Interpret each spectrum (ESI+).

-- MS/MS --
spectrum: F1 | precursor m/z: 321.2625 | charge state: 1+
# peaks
- [89.0591, 100]
- [133.0853, 56]
- [303.2341, 34]
- [109.1005, 25] C8H13+
- [71.0850, 24] C5H11+
- [195.1221, 23] C8H19O5+
- [85.1006, 19] C6H13+
- [123.1163, 18] C9H15+
- [95.0849, 16] C7H11+
- [149.1318, 14] C11H17+
- [107.0697, 14] C4H11O3+
- [135.1161, 13] C10H15+
- [289.1802, 13]
- [121.1004, 13] C9H13+
- [279.2304, 12]
- [123.0799, 12] C8H11O+
- [303.1979, 12]
- [165.0882, 11]
- [151.0959, 11] C6H15O4+
- [137.0954, 11] C9H13O+
- [289.2126, 10]
- [137.1318, 9] C10H17+
- [285.2227, 9]
- [275.2357, 8]
- [177.1117, 8]
- [163.1476, 8] C12H19+
- [147.1159, 8] C11H15+
- [107.0848, 8] C8H11+
Call: Likely formula C17H36O5 ([M+H]+, ion C17H37O5+). Elutes at 9.1 min.
Possible structures for C17H36O5 [M+H]+ (probability): 2-[2-[2-(2-nonoxyethoxy)ethoxy]ethoxy]ethanol, CCCCCCCCCOCCOCCOCCOCCO, p=18% | none of these, p=82%

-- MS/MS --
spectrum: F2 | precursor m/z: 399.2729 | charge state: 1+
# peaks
- [109.1007, 100] C8H13+
- [335.2566, 83] C21H35O3+ loss of CH2O2 + H2O
- [143.1062, 60] C8H15O2+
- [171.1010, 59] C9H15O3+
- [317.2465, 47] C21H33O2+ loss of CH6O4
- [125.0956, 46] C8H13O+
- [345.2415, 45] C22H33O3+ loss of 3 H2O
- [149.1319, 43] C11H17+
- [199.0724, 41]
- [111.0435, 37] C6H7O2+
- [153.0904, 35] C9H13O2+
- [127.0748, 32] C7H11O2+
- [191.1789, 30] C14H23+
- [123.1163, 28] C9H15+
- [363.2154, 28]
- [95.0850, 28] C7H11+
- [83.0850, 27] C6H11+
- [113.0592, 25] C6H9O2+
- [111.1163, 25] C8H15+
- [327.2318, 24]
- [363.2545, 24]
- [107.0848, 23] C8H11+
- [121.1006, 23] C9H13+
- [137.0958, 21] C9H13O+
- [135.1164, 21] C10H15+
- [219.1734, 21] C15H23O+
- [151.1478, 20] C11H19+
- [115.0750, 19] C6H11O2+
Call: Likely formula C22H38O6 ([M+H]+, ion C22H39O6+). Elutes at 8.6 min.

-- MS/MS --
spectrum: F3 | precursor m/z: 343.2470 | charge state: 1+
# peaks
- [279.2310, 100] C18H31O2+ loss of CH2O2 + H2O
- [261.2204, 25] C18H29O+ loss of CH6O4
- [297.2422, 21]
- [109.1006, 21] C8H13+
- [289.2153, 15] C19H29O2+ loss of 3 H2O
- [149.1320, 12] C11H17+
- [151.1476, 12] C11H19+
- [137.0955, 11] C9H13O+
- [233.2253, 10] C17H29+
- [121.1007, 10] C9H13+
- [155.1061, 9] C9H15O2+
- [95.0851, 9] C7H11+
- [123.1164, 9] C9H15+
- [243.2094, 9] C18H27+
- [135.1163, 7] C10H15+
- [139.1111, 7] C9H15O+
- [325.1797, 6]
- [107.0851, 6] C8H11+
- [325.2155, 6]
- [177.1270, 6] C12H17O+
- [283.1679, 6]
- [161.1313, 6] C12H17+
- [111.0799, 6] C7H11O+
- [203.1786, 5]
- [137.1324, 5] C10H17+
- [307.2267, 5]
- [179.1428, 5] C12H19O+
- [151.1114, 5] C10H15O+
Call: Likely formula C19H34O5 ([M+H]+, ion C19H35O5+). Elutes at 8.5 min.

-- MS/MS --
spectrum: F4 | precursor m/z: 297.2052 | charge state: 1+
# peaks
- [261.1838, 100] C17H25O2+ loss of 2 H2O
- [279.1949, 49] C17H27O3+ loss of H2O
- [233.1890, 47] C16H25O+ loss of CH2O2 + H2O
- [251.1995, 38] C16H27O2+ loss of CH2O2
- [109.1006, 37] C8H13+
- [279.2306, 27]
- [123.1163, 26] C9H15+
- [123.0799, 26] C8H11O+
- [95.0850, 24] C7H11+
- [167.1058, 24] C10H15O2+
- [243.1736, 23] C17H23O+ loss of 3 H2O
- [137.0955, 21] C9H13O+
- [121.1007, 17] C9H13+
- [135.1163, 17] C10H15+
- [149.1318, 17] C11H17+
- [107.0850, 16] C8H11+
- [251.1626, 14] C15H23O3+ loss of C2H6O
- [247.1684, 14] C16H23O2+ loss of CH6O2
- [219.1740, 13] C15H23O+ loss of C2H6O3
- [125.0956, 13] C8H13O+
- [133.1007, 13] C10H13+
- [149.0956, 13] C10H13O+
- [153.0541, 12] C8H9O3+
- [147.1158, 12] C11H15+
- [151.1110, 12] C10H15O+
- [203.1786, 12] C15H23+ loss of C2H6O4
- [237.1838, 12] C15H25O2+ loss of C2H4O2
- [69.0693, 12] C5H9+
Call: The ion is C17H29O4+. Elutes at 8.4 min.

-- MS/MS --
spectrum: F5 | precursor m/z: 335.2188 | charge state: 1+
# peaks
- [335.2177, 100] C18H32NaO4+ (precursor)
- [317.2076, 44] C18H30NaO3+ loss of H2O
- [247.2023, 43] C15H28NaO+ loss of C3H4O3
- [273.2179, 13] C17H30NaO+ loss of CH2O3
- [318.2111, 11]
- [248.2057, 9]
- [289.2128, 3] C17H30NaO2+ loss of CH2O2
- [274.2214, 3]
- [111.0047, 3] C3H4NaO3+
Call: Likely formula C18H32O4 ([M+Na]+, ion C18H32NaO4+). Elutes at 8.6 min.

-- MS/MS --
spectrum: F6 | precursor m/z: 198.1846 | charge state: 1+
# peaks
- [198.1843, 100] C12H24NO+ (precursor)
- [163.1474, 37] C12H19+ loss of H2O + NH3
- [181.1579, 33] C12H21O+ loss of NH3
- [83.0849, 9] C6H11+
- [97.1005, 9] C7H13+
- [114.0907, 7] C6H12NO+ loss of C6H12
- [128.1064, 6] C7H14NO+ loss of C5H10
- [100.0751, 5] C5H10NO+ loss of C7H14
- [107.0849, 4] C8H11+ loss of C4H13NO
- [121.1005, 4] C9H13+ loss of C3H11NO
- [111.0798, 4] C7H11O+ loss of C5H13N
- [81.0693, 4] C6H9+
- [125.0956, 4] C8H13O+ loss of C4H11N
- [95.0848, 3] C7H11+
- [97.0643, 3] C6H9O+
- [142.1220, 3] C8H16NO+ loss of C4H8
- [109.1005, 3] C8H13+ loss of C4H11NO
- [123.1162, 3] C9H15+ loss of C3H9NO
- [139.1475, 2] C10H19+ loss of C2H5NO
- [86.0593, 2] C4H8NO+
- [135.1161, 2] C10H15+ loss of C2H9NO
- [69.0700, 2] C5H9+
- [139.1117, 2] C9H15O+ loss of C3H9N
- [156.1739, 2] C10H22N+ loss of C2H2O
Call: The ion is C12H24NO+. Elutes at 8.6 min.

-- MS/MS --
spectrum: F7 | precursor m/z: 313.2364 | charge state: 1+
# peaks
- [109.1007, 100] C8H13+
- [231.2101, 51] C17H27+ loss of CH6O4
- [123.1163, 35] C9H15+
- [151.1476, 30] C11H19+
- [191.1788, 30] C14H23+
- [149.1320, 28] C11H17+
- [95.0850, 25] C7H11+
- [249.2206, 23] C17H29O+ loss of CH2O2 + H2O
- [143.1062, 23] C8H15O2+
- [137.1321, 20] C10H17+
- [135.1164, 18] C10H15+
- [83.0850, 18] C6H11+
- [127.1113, 18] C8H15O+
- [171.1013, 17] C9H15O3+
- [125.0956, 17] C8H13O+
- [267.2311, 15] C17H31O2+ loss of CH2O2
- [295.2268, 14]
- [107.0850, 14] C8H11+
- [111.1163, 13] C8H15+
- [115.0749, 13] C6H11O2+
- [121.1007, 11] C9H13+
- [207.2101, 10] C15H27+
- [277.2160, 10] C18H29O2+ loss of 2 H2O
- [175.1477, 8]
- [97.1007, 8] C7H13+
- [161.1318, 6] C12H17+
- [81.0694, 6] C6H9+
- [139.1111, 6] C9H15O+
Call: Likely formula C18H32O4 ([M+H]+, ion C18H33O4+). Elutes at 8.6 min.

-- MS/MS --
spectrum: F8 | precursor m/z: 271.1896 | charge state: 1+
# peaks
- [221.1530, 100] C14H21O2+ loss of CH6O2
- [193.1581, 74] C13H21O+ loss of C2H6O3
- [175.1476, 45] C13H19+ loss of C2H8O4
- [257.1739, 39] C14H25O4+ loss of CH2
- [203.1427, 12] C14H19O+ loss of CH8O3
- [253.1587, 11]
- [225.1635, 10]
- [243.1378, 9]
- [133.1005, 9] C10H13+
- [229.1574, 9]
- [229.1210, 9]
- [211.1111, 8]
- [211.1471, 8]
- [243.1733, 8]
- [119.0853, 8] C9H11+
- [161.1315, 8] C12H17+
- [135.1161, 8] C10H15+
- [201.1266, 7] C14H17O+ loss of CH10O3
- [121.1008, 7] C9H13+
- [159.1161, 7] C12H15+
- [95.0852, 7] C7H11+
- [197.1307, 6]
- [253.1964, 6]
- [185.1321, 6] C14H17+ loss of CH10O4
- [123.0800, 6] C8H11O+
- [109.1009, 6] C8H13+
- [183.1164, 6] C14H15+ loss of CH12O4
- [225.1270, 5]
Call: Likely formula C15H26O4 ([M+H]+, ion C15H27O4+). Elutes at 8.6 min.

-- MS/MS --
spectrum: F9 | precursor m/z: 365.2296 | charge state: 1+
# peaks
- [365.2281, 100] C19H34NaO5+ (precursor)
- [179.0671, 3] C8H12NaO3+
- [347.2584, 3]
- [347.2209, 2]
- [305.2100, 2] C19H29O3+ loss of H5NaO2
- [109.1006, 2] C8H13+
- [125.0203, 2] C4H6NaO3+
- [123.0798, 1] C8H11O+
- [137.0958, 1] C9H13O+
- [333.2051, 1]
- [123.1163, 1] C9H15+
- [321.2025, 1] C17H30NaO4+ loss of C2H4O
- [121.1007, 1] C9H13+
- [223.0929, 1] C10H16NaO4+
- [319.2273, 1]
- [329.2481, 1]
- [95.0849, 1] C7H11+
- [165.0891, 1]
- [107.0849, 1] C8H11+
- [291.1942, 1] C18H27O3+ loss of CH7NaO2
- [319.2630, 1]
- [167.0679, 1] C7H12NaO3+
- [177.1265, 1] C12H17O+
- [109.0641, 1] C7H9O+
- [303.2303, 1]
- [133.1003, 1] C10H13+
- [135.1163, 1] C10H15+
- [149.1314, 1] C11H17+
Call: The ion is C19H34NaO5+. This ion alone may not settle the call. Elutes at 8.8 min.

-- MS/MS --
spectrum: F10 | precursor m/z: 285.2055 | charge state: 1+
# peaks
- [235.1684, 100] C15H23O2+ loss of CH6O2
- [189.1631, 37] C14H21+ loss of C2H8O4
- [207.1737, 32] C14H23O+ loss of C2H6O3
- [271.1896, 29] C15H27O4+ loss of CH2
- [217.1579, 27] C15H21O+ loss of CH8O3
- [253.1787, 12] C15H25O3+ loss of CH4O
- [119.0851, 7] C9H11+
- [141.0904, 7] C8H13O2+
- [199.1475, 7] C15H19+ loss of CH10O4
- [111.0799, 6] C7H11O+
- [95.0850, 6] C7H11+
- [137.0958, 6] C9H13O+
- [121.1005, 6] C9H13+
- [155.1061, 6] C9H15O2+
- [111.1162, 6] C8H15+
- [133.1006, 5] C10H13+
- [175.1471, 4] C13H19+
Call: Likely formula C16H28O4 ([M+H]+, ion C16H29O4+). Elutes at 9.0 min.

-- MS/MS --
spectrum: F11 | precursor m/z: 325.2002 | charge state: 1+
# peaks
- [223.0958, 100] C12H15O4+
- [255.1218, 92] C13H19O5+ loss of C5H10
- [325.1983, 62] C18H29O5+ (precursor)
- [195.1011, 51] C11H15O3+
- [293.1744, 49] C17H25O4+ loss of CH4O
- [247.1686, 49] C16H23O2+ loss of C2H6O3
- [265.1790, 34] C16H25O3+ loss of C2H4O2
- [307.1884, 32] C18H27O4+ loss of H2O
- [275.1635, 28] C17H23O3+ loss of CH6O2
- [109.1007, 27] C8H13+
- [289.2153, 26]
- [279.2311, 26]
- [137.0957, 25] C9H13O+
- [279.1952, 23] C17H27O3+ loss of CH2O2
- [307.2250, 21]
- [121.1008, 19] C9H13+
- [191.1062, 18] C12H15O2+
- [289.1786, 17] C18H25O3+ loss of 2 H2O
- [123.0802, 17] C8H11O+
- [167.1060, 17] C10H15O2+
- [123.1164, 16] C9H15+
- [95.0851, 16] C7H11+
- [99.0799, 15] C6H11O+
- [275.1997, 15]
- [127.1113, 13] C8H15O+
- [135.1164, 13] C10H15+
- [261.1842, 12] C17H25O2+ loss of CH2O2 + H2O
- [199.1322, 12] C11H19O3+
Call: The ion is C18H29O5+. Elutes at 8.5 min.

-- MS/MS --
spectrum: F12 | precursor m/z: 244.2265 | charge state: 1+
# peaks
- [62.0597, 100] C2H8NO+
- [202.0851, 68]
- [227.1999, 65] C14H27O2+ loss of NH3
- [226.2148, 19] C14H28NO+ loss of H2O
- [229.1001, 15]
- [226.1652, 14]
- [202.1288, 13]
- [226.1290, 11]
- [220.0289, 10]
- [201.0901, 10]
- [198.1356, 10]
- [183.1741, 10] C12H23O+ loss of C2H7NO
- [95.0853, 10] C7H11+
- [212.0195, 10]
Call: N-acylethanolamine; NAE 12:0; C14H29NO2; [M+H]+. The spectrum gives chain length, not branching or attachment site. Elutes at 8.8 min.

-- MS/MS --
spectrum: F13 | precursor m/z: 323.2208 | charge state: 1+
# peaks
- [287.1995, 100] C19H27O2+ loss of 2 H2O
- [305.2102, 64] C19H29O3+ loss of H2O
- [323.2213, 57] C19H31O4+ (precursor)
- [269.1891, 46] C19H25O+ loss of 3 H2O
- [177.1267, 38] C12H17O+
- [277.2151, 32] C18H29O2+ loss of CH2O2
- [151.1475, 21] C11H19+
- [151.1111, 20] C10H15O+
- [137.0955, 18] C9H13O+
- [109.1006, 13] C8H13+
- [121.1005, 11] C9H13+
- [111.0435, 10] C6H7O2+
- [209.1529, 10] C13H21O2+
- [149.1320, 9] C11H17+
- [95.0849, 9] C7H11+
- [123.1162, 8] C9H15+
- [251.1244, 8]
- [161.1319, 7] C12H17+
- [179.1423, 7] C12H19O+
- [135.1163, 7] C10H15+
- [259.2045, 7] C18H27O+ loss of CH2O2 + H2O
- [305.2466, 6]
- [167.1058, 6] C10H15O2+
- [291.1965, 6]
- [207.1367, 5] C13H19O2+
- [221.1521, 5] C14H21O2+
- [153.0903, 5] C9H13O2+
- [175.1474, 5] C13H19+
Call: The ion is C19H31O4+. Elutes at 8.8 min.

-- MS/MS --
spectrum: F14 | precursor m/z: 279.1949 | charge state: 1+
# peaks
- [279.1947, 100] C17H27O3+ (precursor)
- [205.1580, 33] C14H21O+ loss of C3H6O2
- [223.1320, 32] C13H19O3+ loss of C4H8
- [261.1841, 24] C17H25O2+ loss of H2O
- [191.1061, 20] C12H15O2+ loss of C5H12O
- [137.0956, 18] C9H13O+
- [149.0955, 16] C10H13O+
- [109.1006, 14] C8H13+
- [167.0697, 13] C9H11O3+
- [219.1737, 12] C15H23O+ loss of C2H4O2
- [163.1111, 12] C11H15O+
- [121.1007, 10] C9H13+
- [115.0385, 10] C5H7O3+
- [135.1164, 10] C10H15+
- [155.0697, 10] C8H11O3+
- [243.1735, 9] C17H23O+ loss of 2 H2O
- [123.1164, 9] C9H15+
- [233.1888, 9] C16H25O+ loss of CH2O2
- [149.1319, 8] C11H17+
- [95.0851, 8] C7H11+
- [237.1839, 8] C15H25O2+ loss of C2H2O
- [151.1112, 8] C10H15O+
- [123.0799, 7] C8H11O+
- [261.2201, 7]
- [69.0694, 7] C5H9+
- [187.1475, 7] C14H19+ loss of C3H8O3
- [247.1684, 6] C16H23O2+ loss of CH4O
- [107.0852, 6] C8H11+
Call: The ion is C17H27O3+. Elutes at 8.5 min.

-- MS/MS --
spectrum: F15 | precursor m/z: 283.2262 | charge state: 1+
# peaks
- [265.2154, 100] C17H29O2+ loss of H2O
- [109.1006, 70] C8H13+
- [149.1320, 26] C11H17+
- [189.1631, 23] C14H21+ loss of C3H10O3
- [229.1943, 22] C17H25+ loss of 3 H2O
- [95.0850, 22] C7H11+
- [247.2049, 22] C17H27O+ loss of 2 H2O
- [123.1163, 21] C9H15+
- [219.2100, 20] C16H27+ loss of CH2O2 + H2O
- [141.0905, 16] C8H13O2+
- [151.1476, 15] C11H19+
- [123.0799, 13] C8H11O+
- [135.1163, 13] C10H15+
- [125.0956, 12] C8H13O+
- [121.1007, 12] C9H13+
- [107.0850, 11] C8H11+
- [83.0850, 10] C6H11+
- [139.1112, 10] C9H15O+
- [159.1163, 9]
- [205.1582, 8] C14H21O+ loss of C3H10O2
- [207.1739, 8] C14H23O+ loss of C3H8O2
- [137.1319, 8] C10H17+
- [97.1006, 7] C7H13+
- [137.0957, 7] C9H13O+
- [187.1476, 7] C14H19+ loss of C3H12O3
- [269.1736, 7]
- [81.0694, 7] C6H9+
- [151.1112, 7] C10H15O+
Call: The ion is C17H31O3+. Elutes at 9.0 min.

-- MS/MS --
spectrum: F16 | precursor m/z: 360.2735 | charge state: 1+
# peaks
- [160.0963, 100] C7H14NO3+
- [227.1998, 76] C14H27O2+
- [228.2032, 15]
- [360.2731, 10] C19H38NO5+ (precursor)
- [161.0998, 9]
- [178.1067, 9] C7H16NO4+
- [116.0701, 9] C5H10NO2+
- [100.0751, 7] C5H10NO+
- [128.0701, 4] C6H10NO2+
Call: The ion is C19H38NO5+. Elutes at 8.8 min.

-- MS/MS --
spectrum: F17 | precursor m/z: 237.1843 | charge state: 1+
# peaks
- [237.1837, 100] C15H25O2+ (precursor)
- [219.1736, 26] C15H23O+ loss of H2O
- [161.1320, 13] C12H17+ loss of C3H8O2
- [177.1631, 10] C13H21+ loss of C2H4O2
- [201.1631, 9] C15H21+ loss of 2 H2O
- [179.1425, 9] C12H19O+ loss of C3H6O
- [163.1476, 8] C12H19+ loss of C3H6O2
- [109.1025, 7]
- [121.1024, 7]
- [177.1268, 7] C12H17O+ loss of C3H8O
- [151.1112, 7] C10H15O+ loss of C5H10O
- [137.0956, 6] C9H13O+
- [195.1737, 5] C13H23O+ loss of C2H2O
- [219.1373, 5]
- [159.1164, 5] C12H15+ loss of C3H10O2
- [135.1164, 5] C10H15+
- [125.0956, 5] C8H13O+
- [163.1112, 5] C11H15O+ loss of C4H10O
- [123.1181, 5]
- [95.0870, 5]
- [191.1423, 4] C13H19O+ loss of C2H6O
- [175.1474, 4] C13H19+ loss of C2H6O2
- [107.0868, 4]
- [191.1788, 4] C14H23+ loss of CH2O2
- [111.0817, 4]
- [205.1219, 3]
- [123.0799, 3] C8H11O+
- [111.0454, 3]
Call: The ion is C15H25O2+. Elutes at 8.4 min.

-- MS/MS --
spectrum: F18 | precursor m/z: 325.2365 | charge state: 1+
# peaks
- [279.2309, 100] C18H31O2+ loss of CH2O2
- [289.2169, 88]
- [325.2361, 77] C19H33O4+ (precursor)
- [109.1006, 72] C8H13+
- [261.2203, 64] C18H29O+ loss of CH2O2 + H2O
- [149.1320, 48] C11H17+
- [307.2271, 47]
- [111.0435, 46] C6H7O2+
- [123.1163, 45] C9H15+
- [121.1007, 44] C9H13+
- [151.1475, 43] C11H19+
- [97.1006, 40] C7H13+
- [153.0904, 37] C9H13O2+
- [95.0850, 35] C7H11+
- [139.1112, 35] C9H15O+
- [271.2052, 32] C19H27O+ loss of 3 H2O
- [125.0955, 31] C8H13O+
- [177.1268, 31] C12H17O+
- [137.0956, 30] C9H13O+
- [137.1319, 27] C10H17+
- [243.2099, 26] C18H27+ loss of CH6O4
- [69.0694, 26] C5H9+
- [113.0591, 25] C6H9O2+
- [135.1164, 25] C10H15+
- [167.1061, 24] C10H15O2+
- [123.0800, 23] C8H11O+
- [111.1163, 23] C8H15+
- [203.1785, 22] C15H23+
Call: The ion is C19H33O4+. Elutes at 8.6 min.

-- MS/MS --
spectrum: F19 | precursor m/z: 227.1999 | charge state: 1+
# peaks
- [151.1476, 100] C11H19+ loss of C3H8O2
- [191.1787, 89] C14H23+ loss of 2 H2O
- [149.1320, 47] C11H17+ loss of C3H10O2
- [109.1007, 38] C8H13+
- [95.0850, 33] C7H11+
- [135.1163, 32]
- [121.1006, 32] C9H13+
- [123.1163, 28] C9H15+
- [227.2001, 16] C14H27O2+ (precursor)
- [69.0694, 14] C5H9+
- [107.0850, 14] C8H11+
- [83.0850, 12] C6H11+
- [85.0643, 10] C5H9O+
- [139.1113, 9] C9H15O+ loss of C5H12O
- [81.0694, 8] C6H9+
- [97.1007, 7] C7H13+
- [99.0799, 7] C6H11O+
- [111.1164, 7] C8H15+
- [127.1113, 7] C8H15O+
- [125.0955, 7] C8H13O+
- [153.1268, 6] C10H17O+ loss of C4H10O
- [209.1893, 6] C14H25O+ loss of H2O
- [165.1632, 6] C12H21+ loss of C2H6O2
- [167.1425, 5] C11H19O+ loss of C3H8O
- [185.1320, 5]
- [171.1160, 5]
Call: The ion is C14H27O2+. Elutes at 8.7 min.

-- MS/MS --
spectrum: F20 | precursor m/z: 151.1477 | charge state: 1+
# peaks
- [151.1476, 100] C11H19+ (precursor)
- [109.1007, 33] C8H13+ loss of C3H6
- [95.0850, 31] C7H11+ loss of C4H8
- [81.0694, 6] C6H9+ loss of C5H10
- [123.1164, 4] C9H15+ loss of C2H4
- [145.0644, 2]
- [123.0799, 2]
Call: The ion is C11H19+. Co-elutes with F19, which gives this ion as a fragment: possibly formed in the source. Elutes at 8.7 min.

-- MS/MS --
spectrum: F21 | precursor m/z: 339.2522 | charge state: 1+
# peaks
- [321.2421, 100] C20H33O3+ loss of H2O
- [303.2311, 76] C20H31O2+ loss of 2 H2O
- [109.1007, 75] C8H13+
- [293.2468, 72] C19H33O2+ loss of CH2O2
- [95.0850, 71] C7H11+
- [279.1951, 52] C17H27O3+ loss of C3H8O
- [151.1477, 51] C11H19+
- [123.1164, 47] C9H15+
- [121.1007, 44] C9H13+
- [149.1319, 43] C11H17+
- [135.1162, 42] C10H15+
- [137.1320, 41] C10H17+
- [137.0955, 37] C9H13O+
- [107.0850, 29] C8H11+
- [111.0436, 28] C6H7O2+
- [177.1269, 28] C12H17O+
- [147.1164, 27] C11H15+
- [289.2149, 27] C19H29O2+ loss of CH6O2
- [123.0799, 27] C8H11O+
- [125.0956, 26] C8H13O+
- [303.1948, 24]
- [177.1635, 24] C13H21+
- [175.1472, 24] C13H19+
- [133.1012, 24] C10H13+
- [161.1321, 23] C12H17+
- [163.1479, 23] C12H19+
- [275.2363, 23] C19H31O+ loss of CH2O2 + H2O
- [151.1116, 22] C10H15O+
Call: Likely formula C20H34O4 ([M+H]+, ion C20H35O4+). Elutes at 8.9 min.

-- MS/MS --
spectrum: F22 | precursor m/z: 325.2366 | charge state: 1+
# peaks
- [289.2153, 100] C19H29O2+ loss of 2 H2O
- [261.2205, 60] C18H29O+ loss of CH2O2 + H2O
- [151.1476, 28] C11H19+
- [279.2310, 25] C18H31O2+ loss of CH2O2
- [307.2260, 21] C19H31O3+ loss of H2O
- [271.2049, 13] C19H27O+ loss of 3 H2O
- [177.1268, 12] C12H17O+
- [137.0956, 12] C9H13O+
- [155.1062, 10] C9H15O2+
- [290.2185, 10]
- [325.2355, 8] C19H33O4+ (precursor)
- [195.1374, 8] C12H19O2+
- [109.1006, 8] C8H13+
- [151.1113, 7] C10H15O+
- [179.1425, 7] C12H19O+
- [121.1007, 5] C9H13+
- [262.2241, 5]
- [137.1320, 5] C10H17+
- [123.1164, 4] C9H15+
- [243.2100, 4] C18H27+ loss of CH6O4
Call: The ion is C19H33O4+. Elutes at 9.0 min.

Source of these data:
Source given for the study: environmental samples
Acquired on: Q Exactive
Sample metadata: material: deep seawater dissolved organic matter; setting: GOSHIP cruise, Pacific, deep water (>500 m)
Title: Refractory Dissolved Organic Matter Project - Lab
